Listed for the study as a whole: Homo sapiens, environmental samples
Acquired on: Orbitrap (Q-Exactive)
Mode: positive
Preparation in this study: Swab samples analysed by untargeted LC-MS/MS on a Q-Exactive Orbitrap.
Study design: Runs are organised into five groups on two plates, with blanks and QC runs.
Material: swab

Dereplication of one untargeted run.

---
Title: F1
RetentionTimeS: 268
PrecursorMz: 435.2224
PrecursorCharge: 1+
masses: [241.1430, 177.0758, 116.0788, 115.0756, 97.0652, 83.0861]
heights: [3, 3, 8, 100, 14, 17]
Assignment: Ion formula C20H35O10+; adduct and structure open. This ion alone may not settle the call.
Peak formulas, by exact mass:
83.0861: C6H11+
97.0652: C6H9O+
115.0756: C6H11O2+

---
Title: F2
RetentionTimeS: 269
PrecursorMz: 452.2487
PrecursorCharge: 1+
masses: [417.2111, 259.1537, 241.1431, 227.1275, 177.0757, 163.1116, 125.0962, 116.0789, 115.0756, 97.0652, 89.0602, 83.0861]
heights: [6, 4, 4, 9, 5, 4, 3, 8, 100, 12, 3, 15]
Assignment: Likely formula C20H34O10 ([M+NH4]+, ion C20H38NO10+).
Peak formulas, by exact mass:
83.0861: C6H11+
97.0652: C6H9O+
115.0756: C6H11O2+
177.0757: C7H13O5+
227.1275: C12H19O4+
259.1537: C13H23O5+

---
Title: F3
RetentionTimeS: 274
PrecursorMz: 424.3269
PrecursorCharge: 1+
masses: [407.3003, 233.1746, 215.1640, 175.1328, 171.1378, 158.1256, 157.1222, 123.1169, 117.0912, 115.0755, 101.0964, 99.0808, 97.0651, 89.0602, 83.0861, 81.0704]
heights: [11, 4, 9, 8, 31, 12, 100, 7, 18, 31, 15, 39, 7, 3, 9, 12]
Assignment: Likely formula C21H42O7 ([M+NH4]+, ion C21H46NO7+).
Structure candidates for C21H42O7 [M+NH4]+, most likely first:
C=CCOCC(C)OCC(C)OCC(C)OCC(C)OCC(C)OCC(C)O 17%
C=CCOCCCOCCCOCCCOCCCOCCCOCCCO (in silico) 4%
something else 79%
Peak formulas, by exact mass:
81.0704: C6H9+
83.0861: C6H11+
97.0651: C6H9O+
99.0808: C6H11O+
101.0964: C6H13O+
115.0755: C6H11O2+
117.0912: C6H13O2+
123.1169: C9H15+
157.1222: C9H17O2+
171.1378: C10H19O2+
175.1328: C9H19O3+
215.1640: C12H23O3+
407.3003: C21H43O7+ loss of NH3

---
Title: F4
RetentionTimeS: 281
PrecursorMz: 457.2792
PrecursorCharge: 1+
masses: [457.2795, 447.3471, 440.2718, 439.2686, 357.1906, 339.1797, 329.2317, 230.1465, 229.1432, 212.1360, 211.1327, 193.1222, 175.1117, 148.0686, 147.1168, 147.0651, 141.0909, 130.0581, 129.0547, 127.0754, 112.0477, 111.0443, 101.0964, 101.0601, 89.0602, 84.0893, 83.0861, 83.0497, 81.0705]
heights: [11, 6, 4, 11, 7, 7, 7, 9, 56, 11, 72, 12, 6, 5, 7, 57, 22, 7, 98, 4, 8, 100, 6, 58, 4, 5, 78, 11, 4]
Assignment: Best ion formula, uncertain: C24H41O8+.
Peak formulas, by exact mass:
81.0705: C6H9+
83.0497: C5H7O+
83.0861: C6H11+
89.0602: C4H9O2+
101.0601: C5H9O2+
101.0964: C6H13O+
111.0443: C6H7O2+
129.0547: C6H9O3+
141.0909: C8H13O2+
147.0651: C6H11O4+
147.1168: C11H15+
175.1117: C12H15O+
193.1222: C12H17O2+
211.1327: C12H19O3+
229.1432: C12H21O4+
339.1797: C18H27O6+
357.1906: C18H29O7+
439.2686: C24H39O7+ loss of H2O
457.2795: C24H41O8+ (precursor)

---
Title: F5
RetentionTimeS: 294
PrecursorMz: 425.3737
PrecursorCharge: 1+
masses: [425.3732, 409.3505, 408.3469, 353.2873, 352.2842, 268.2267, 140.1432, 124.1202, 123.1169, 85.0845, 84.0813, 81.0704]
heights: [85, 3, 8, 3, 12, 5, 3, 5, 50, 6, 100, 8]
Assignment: Likely formula C25H48N2O3 ([M+H]+, ion C25H49N2O3+). Likely class: Fatty Acyls.
Structure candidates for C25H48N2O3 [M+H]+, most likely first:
CC1(C)CC(NC(=O)CCCCCCCCCCCCCCC(=O)O)CC(C)(C)N1 (in silico) 7%
CCCCCCCCCCCCC(CC(=O)O)C(=O)NC1CC(C)(C)NC(C)(C)C1 4%
something else 89%
Peak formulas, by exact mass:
81.0704: C6H9+
84.0813: C5H10N+
123.1169: C9H15+
268.2267: C16H30NO2+
352.2842: C21H38NO3+ loss of C4H11N
408.3469: C25H46NO3+ loss of NH3
425.3732: C25H49N2O3+ (precursor)

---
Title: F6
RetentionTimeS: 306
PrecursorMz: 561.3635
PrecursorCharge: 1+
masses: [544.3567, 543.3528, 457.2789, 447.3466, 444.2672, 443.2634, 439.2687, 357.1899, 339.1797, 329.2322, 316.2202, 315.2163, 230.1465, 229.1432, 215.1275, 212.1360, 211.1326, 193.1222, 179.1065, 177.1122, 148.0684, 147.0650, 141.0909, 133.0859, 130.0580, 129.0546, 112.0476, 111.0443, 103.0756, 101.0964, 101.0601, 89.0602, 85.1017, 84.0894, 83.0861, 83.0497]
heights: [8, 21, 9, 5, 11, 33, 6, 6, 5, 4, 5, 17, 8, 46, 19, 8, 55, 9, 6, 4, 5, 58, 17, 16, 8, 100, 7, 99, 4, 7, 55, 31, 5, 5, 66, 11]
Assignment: C29H53O10+ fits the precursor and fragments; [M+H]+ of C29H52O10. Structure not assigned.
Peak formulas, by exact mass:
83.0497: C5H7O+
83.0861: C6H11+
85.1017: C6H13+
89.0602: C4H9O2+
101.0601: C5H9O2+
101.0964: C6H13O+
103.0756: C5H11O2+
111.0443: C6H7O2+
129.0546: C6H9O3+
141.0909: C8H13O2+
147.0650: C6H11O4+
179.1065: C11H15O2+
193.1222: C12H17O2+
211.1326: C12H19O3+
215.1275: C11H19O4+
229.1432: C12H21O4+
315.2163: C17H31O5+
329.2322: C18H33O5+
443.2634: C23H39O8+
447.3466: C28H47O4+
457.2789: C24H41O8+
543.3528: C29H51O9+ loss of H2O

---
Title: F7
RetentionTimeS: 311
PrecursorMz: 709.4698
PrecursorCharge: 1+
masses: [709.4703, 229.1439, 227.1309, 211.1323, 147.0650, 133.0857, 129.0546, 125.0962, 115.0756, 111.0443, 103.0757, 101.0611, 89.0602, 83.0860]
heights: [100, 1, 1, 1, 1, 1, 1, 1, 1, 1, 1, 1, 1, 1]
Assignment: Likely formula C34H70O13 ([M+Na]+, ion C34H70NaO13+). Likely class: Organooxygen compounds. This ion alone may not settle the call.
Peak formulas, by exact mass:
83.0860: C6H11+
89.0602: C4H9O2+
103.0757: C5H11O2+
111.0443: C6H7O2+
115.0756: C6H11O2+
125.0962: C8H13O+
129.0546: C6H9O3+
147.0650: C6H11O4+
211.1323: C12H19O3+
229.1439: C12H21O4+
709.4703: C34H70NaO13+ (precursor)

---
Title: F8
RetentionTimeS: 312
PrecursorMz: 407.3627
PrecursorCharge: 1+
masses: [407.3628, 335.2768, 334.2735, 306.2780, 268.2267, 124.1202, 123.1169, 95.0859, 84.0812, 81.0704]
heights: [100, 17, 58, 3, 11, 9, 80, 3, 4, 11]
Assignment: Likely formula C25H46N2O2 ([M+H]+, ion C25H47N2O2+).
Structure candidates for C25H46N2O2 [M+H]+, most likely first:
CCCCCCCCCCCCC1CC(=O)N(C2CC(C)(C)NC(C)(C)C2)C1=O 45%
CCCCCCCCCCCCC1C(=O)CN(C2CC(C)(C)NC(C)(C)C2)C1=O 7%
CCCCCCCCCCCCC1CC(=O)N(C2CC(C)(C)NC(C)C2C)C1=O 6%
CCCCCCCCCC(CC)C1CC(=O)N(C2CC(C)(C)NC(C)(C)C2)C1=O 3%
something else 39%
Peak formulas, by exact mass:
81.0704: C6H9+
84.0812: C5H10N+
123.1169: C9H15+
268.2267: C16H30NO2+
407.3628: C25H47N2O2+ (precursor)

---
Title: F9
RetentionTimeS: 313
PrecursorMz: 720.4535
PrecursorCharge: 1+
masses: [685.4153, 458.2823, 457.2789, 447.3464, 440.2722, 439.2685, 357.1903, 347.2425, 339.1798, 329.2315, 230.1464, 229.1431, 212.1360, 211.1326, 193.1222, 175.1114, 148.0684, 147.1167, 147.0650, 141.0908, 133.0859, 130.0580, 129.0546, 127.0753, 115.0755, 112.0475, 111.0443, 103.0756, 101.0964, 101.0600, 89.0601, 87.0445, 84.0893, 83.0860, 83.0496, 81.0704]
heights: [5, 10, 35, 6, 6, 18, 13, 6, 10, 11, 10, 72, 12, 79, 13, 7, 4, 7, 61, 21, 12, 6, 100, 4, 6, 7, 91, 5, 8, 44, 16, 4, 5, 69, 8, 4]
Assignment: Likely formula C36H62O13 ([M+NH4]+, ion C36H66NO13+).
Structure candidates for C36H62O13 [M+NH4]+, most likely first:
O=C(O)CCCCC(=O)OCCCCCCOC(=O)CCCCC(=O)OCCCCCCOC(=O)CCCCC(=O)OCCCCCCO (in silico) 12%
something else 88%
Peak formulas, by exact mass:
81.0704: C6H9+
83.0496: C5H7O+
83.0860: C6H11+
89.0601: C4H9O2+
101.0600: C5H9O2+
101.0964: C6H13O+
103.0756: C5H11O2+
111.0443: C6H7O2+
115.0755: C6H11O2+
127.0753: C7H11O2+
129.0546: C6H9O3+
141.0908: C8H13O2+
147.0650: C6H11O4+
147.1167: C11H15+
175.1114: C12H15O+
193.1222: C12H17O2+
211.1326: C12H19O3+
229.1431: C12H21O4+
339.1798: C18H27O6+
347.2425: C18H35O6+
357.1903: C18H29O7+
439.2685: C24H39O7+
447.3464: C28H47O4+
457.2789: C24H41O8+
685.4153: C36H61O12+ loss of H2O + NH3

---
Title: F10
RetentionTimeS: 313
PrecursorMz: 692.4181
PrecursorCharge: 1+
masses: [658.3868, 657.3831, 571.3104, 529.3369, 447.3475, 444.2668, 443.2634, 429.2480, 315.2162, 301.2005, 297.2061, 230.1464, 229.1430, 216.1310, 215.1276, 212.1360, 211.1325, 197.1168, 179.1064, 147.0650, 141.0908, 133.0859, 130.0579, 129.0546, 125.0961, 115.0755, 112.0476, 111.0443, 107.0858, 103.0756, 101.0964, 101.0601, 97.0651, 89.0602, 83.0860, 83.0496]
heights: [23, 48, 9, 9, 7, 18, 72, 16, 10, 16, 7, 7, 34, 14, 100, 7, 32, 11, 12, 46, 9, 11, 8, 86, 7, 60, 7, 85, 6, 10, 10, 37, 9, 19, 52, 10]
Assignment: Likely formula C34H58O13 ([M+NH4]+, ion C34H62NO13+).
Peak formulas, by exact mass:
83.0496: C5H7O+
83.0860: C6H11+
89.0602: C4H9O2+
97.0651: C6H9O+
101.0601: C5H9O2+
101.0964: C6H13O+
103.0756: C5H11O2+
107.0858: C8H11+
111.0443: C6H7O2+
115.0755: C6H11O2+
125.0961: C8H13O+
129.0546: C6H9O3+
141.0908: C8H13O2+
147.0650: C6H11O4+
179.1064: C11H15O2+
197.1168: C11H17O3+
211.1325: C12H19O3+
215.1276: C11H19O4+
229.1430: C12H21O4+
297.2061: C17H29O4+
315.2162: C17H31O5+
429.2480: C22H37O8+
443.2634: C23H39O8+
447.3475: C28H47O4+
529.3369: C28H49O9+

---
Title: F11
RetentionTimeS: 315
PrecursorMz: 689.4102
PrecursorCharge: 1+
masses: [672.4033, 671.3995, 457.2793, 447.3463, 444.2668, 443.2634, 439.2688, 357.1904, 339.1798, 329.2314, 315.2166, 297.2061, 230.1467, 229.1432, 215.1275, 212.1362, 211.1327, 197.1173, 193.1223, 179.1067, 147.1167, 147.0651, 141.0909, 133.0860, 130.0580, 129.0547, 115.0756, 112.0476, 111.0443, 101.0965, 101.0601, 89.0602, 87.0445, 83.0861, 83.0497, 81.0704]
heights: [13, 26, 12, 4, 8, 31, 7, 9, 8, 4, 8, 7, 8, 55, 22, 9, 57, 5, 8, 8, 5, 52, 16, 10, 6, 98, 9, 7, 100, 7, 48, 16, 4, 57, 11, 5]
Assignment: Likely formula C35H60O13 ([M+H]+, ion C35H61O13+).
Peak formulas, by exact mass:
81.0704: C6H9+
83.0497: C5H7O+
83.0861: C6H11+
87.0445: C4H7O2+
89.0602: C4H9O2+
101.0601: C5H9O2+
101.0965: C6H13O+
111.0443: C6H7O2+
115.0756: C6H11O2+
129.0547: C6H9O3+
141.0909: C8H13O2+
147.0651: C6H11O4+
147.1167: C11H15+
179.1067: C11H15O2+
193.1223: C12H17O2+
197.1173: C11H17O3+
211.1327: C12H19O3+
215.1275: C11H19O4+
229.1432: C12H21O4+
297.2061: C17H29O4+
315.2166: C17H31O5+
339.1798: C18H27O6+
357.1904: C18H29O7+
439.2688: C24H39O7+
443.2634: C23H39O8+
447.3463: C28H47O4+
457.2793: C24H41O8+
671.3995: C35H59O12+ loss of H2O

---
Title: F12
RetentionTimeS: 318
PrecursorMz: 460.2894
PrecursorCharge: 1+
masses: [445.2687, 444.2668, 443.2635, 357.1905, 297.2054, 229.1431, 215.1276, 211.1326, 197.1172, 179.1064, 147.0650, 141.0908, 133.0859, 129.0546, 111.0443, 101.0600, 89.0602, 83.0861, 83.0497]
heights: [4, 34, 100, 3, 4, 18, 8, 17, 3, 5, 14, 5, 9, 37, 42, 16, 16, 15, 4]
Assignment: Likely formula C23H38O8 ([M+NH4]+, ion C23H42NO8+).
Structure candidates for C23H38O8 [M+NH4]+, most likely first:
CC1(C)COC(=O)CCCCC(=O)OCCCCCCOC(=O)CCCCC(=O)OC1 17%
CC1(C)CCOC(=O)CCCCC(=O)OCC(C)(C)COC(=O)CCCCC(=O)OC1 (in silico) 10%
something else 73%
Peak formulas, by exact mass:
83.0497: C5H7O+
83.0861: C6H11+
89.0602: C4H9O2+
101.0600: C5H9O2+
111.0443: C6H7O2+
129.0546: C6H9O3+
141.0908: C8H13O2+
147.0650: C6H11O4+
179.1064: C11H15O2+
211.1326: C12H19O3+
215.1276: C11H19O4+
229.1431: C12H21O4+
443.2635: C23H39O8+ loss of NH3

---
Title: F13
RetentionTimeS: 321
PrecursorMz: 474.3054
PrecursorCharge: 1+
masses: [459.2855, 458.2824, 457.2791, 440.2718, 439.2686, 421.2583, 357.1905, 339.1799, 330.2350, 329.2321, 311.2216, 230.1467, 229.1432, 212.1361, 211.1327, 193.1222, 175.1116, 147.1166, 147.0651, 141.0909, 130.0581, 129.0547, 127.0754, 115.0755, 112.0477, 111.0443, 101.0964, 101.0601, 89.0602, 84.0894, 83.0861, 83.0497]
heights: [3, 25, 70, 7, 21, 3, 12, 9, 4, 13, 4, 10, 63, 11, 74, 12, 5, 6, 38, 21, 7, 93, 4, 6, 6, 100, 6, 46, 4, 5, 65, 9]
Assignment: Best ion formula, uncertain: C24H44NO8+.
Peak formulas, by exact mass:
83.0497: C5H7O+
83.0861: C6H11+
101.0601: C5H9O2+
101.0964: C6H13O+
111.0443: C6H7O2+
115.0755: C6H11O2+
129.0547: C6H9O3+
141.0909: C8H13O2+
147.0651: C6H11O4+
147.1166: C11H15+
175.1116: C12H15O+
193.1222: C12H17O2+
211.1327: C12H19O3+
229.1432: C12H21O4+
329.2321: C18H33O5+
357.1905: C18H29O7+
439.2686: C24H39O7+ loss of H2O + NH3
457.2791: C24H41O8+ loss of NH3

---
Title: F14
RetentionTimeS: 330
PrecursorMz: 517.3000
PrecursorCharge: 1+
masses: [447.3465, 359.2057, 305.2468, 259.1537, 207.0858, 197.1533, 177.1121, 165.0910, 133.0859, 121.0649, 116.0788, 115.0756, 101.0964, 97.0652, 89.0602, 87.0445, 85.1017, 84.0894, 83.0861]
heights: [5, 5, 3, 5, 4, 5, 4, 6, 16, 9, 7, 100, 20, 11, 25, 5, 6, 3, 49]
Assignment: Ion formula C26H45O10+; adduct and structure open.
Peak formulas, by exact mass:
83.0861: C6H11+
85.1017: C6H13+
87.0445: C4H7O2+
89.0602: C4H9O2+
97.0652: C6H9O+
101.0964: C6H13O+
115.0756: C6H11O2+
121.0649: C8H9O+
165.0910: C10H13O2+
197.1533: C12H21O2+
259.1537: C13H23O5+

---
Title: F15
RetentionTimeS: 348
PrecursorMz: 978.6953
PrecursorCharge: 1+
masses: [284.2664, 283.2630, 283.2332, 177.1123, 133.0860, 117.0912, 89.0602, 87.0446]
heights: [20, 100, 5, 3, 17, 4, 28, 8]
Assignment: Likely formula C48H96O18 ([M+NH4]+, ion C48H100NO18+).
Structure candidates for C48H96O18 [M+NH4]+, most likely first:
CCCCCCCCCCCCCCCC(=O)OCCOCCOCCOCCOCCOCCOCCOCCOCCOCCOCCOCCOCCOCCOCCOCCO (in silico) 22%
something else 78%
Peak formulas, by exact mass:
87.0446: C4H7O2+
89.0602: C4H9O2+
283.2630: C18H35O2+

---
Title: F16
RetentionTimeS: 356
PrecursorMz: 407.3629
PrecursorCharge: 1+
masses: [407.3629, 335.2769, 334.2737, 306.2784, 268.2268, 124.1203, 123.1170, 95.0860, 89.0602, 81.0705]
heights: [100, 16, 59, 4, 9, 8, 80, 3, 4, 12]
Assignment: Likely formula C25H46N2O2 ([M+H]+, ion C25H47N2O2+).
Structure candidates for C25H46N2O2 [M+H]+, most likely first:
CCCCCCCCCCCCC1CC(=O)N(C2CC(C)(C)NC(C)(C)C2)C1=O 45%
CCCCCCCCCCCCC1C(=O)CN(C2CC(C)(C)NC(C)(C)C2)C1=O 7%
CCCCCCCCCCCCC1CC(=O)N(C2CC(C)(C)NC(C)C2C)C1=O 6%
CCCCCCCCCC(CC)C1CC(=O)N(C2CC(C)(C)NC(C)(C)C2)C1=O 3%
something else 39%
Peak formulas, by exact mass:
81.0705: C6H9+
123.1170: C9H15+
268.2268: C16H30NO2+
334.2737: C21H36NO2+ loss of C4H11N
407.3629: C25H47N2O2+ (precursor)

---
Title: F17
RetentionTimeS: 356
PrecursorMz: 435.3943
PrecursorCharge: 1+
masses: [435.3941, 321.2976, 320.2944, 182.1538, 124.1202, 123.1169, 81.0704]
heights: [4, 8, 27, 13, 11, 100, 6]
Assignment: Level 4: C27H50N2O2 | [M+H]+.
Peak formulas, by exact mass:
81.0704: C6H9+
123.1169: C9H15+
182.1538: C11H20NO+
320.2944: C21H38NO+
435.3941: C27H51N2O2+ (precursor)

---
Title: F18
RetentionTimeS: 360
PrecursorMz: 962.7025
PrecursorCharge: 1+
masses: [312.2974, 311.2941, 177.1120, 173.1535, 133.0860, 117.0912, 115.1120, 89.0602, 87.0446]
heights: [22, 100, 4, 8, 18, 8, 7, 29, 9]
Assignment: Likely formula C48H96O17 ([M+NH4]+, ion C48H100NO17+).
Structure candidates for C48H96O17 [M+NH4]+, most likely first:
CCCCCCCCCCCCCCCCCC(=O)OCCOCCOCCOCCOCCOCCOCCOCCOCCOCCOCCOCCOCCOCCOCCO (in silico) 20%
something else 80%
Peak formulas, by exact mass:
87.0446: C4H7O2+
89.0602: C4H9O2+
115.1120: C7H15O+
117.0912: C6H13O2+
173.1535: C10H21O2+
311.2941: C20H39O2+

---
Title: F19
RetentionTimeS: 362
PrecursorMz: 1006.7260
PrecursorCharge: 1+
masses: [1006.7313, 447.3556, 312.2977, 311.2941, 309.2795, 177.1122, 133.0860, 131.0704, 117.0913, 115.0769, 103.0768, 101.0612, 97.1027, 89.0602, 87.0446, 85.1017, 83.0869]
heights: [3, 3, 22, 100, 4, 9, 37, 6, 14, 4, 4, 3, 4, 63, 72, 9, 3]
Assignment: Likely formula C50H100O18 ([M+NH4]+, ion C50H104NO18+).
Structure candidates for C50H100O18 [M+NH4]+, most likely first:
CCCCCCCCCCCCCCCCCC(=O)OCCOCCOCCOCCOCCOCCOCCOCCOCCOCCOCCOCCOCCOCCOCCOCCO (in silico) 21%
something else 79%
Peak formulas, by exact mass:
85.1017: C6H13+
87.0446: C4H7O2+
89.0602: C4H9O2+
117.0913: C6H13O2+
131.0704: C6H11O3+
309.2795: C20H37O2+
311.2941: C20H39O2+
1006.7313: C50H104NO18+ (precursor)
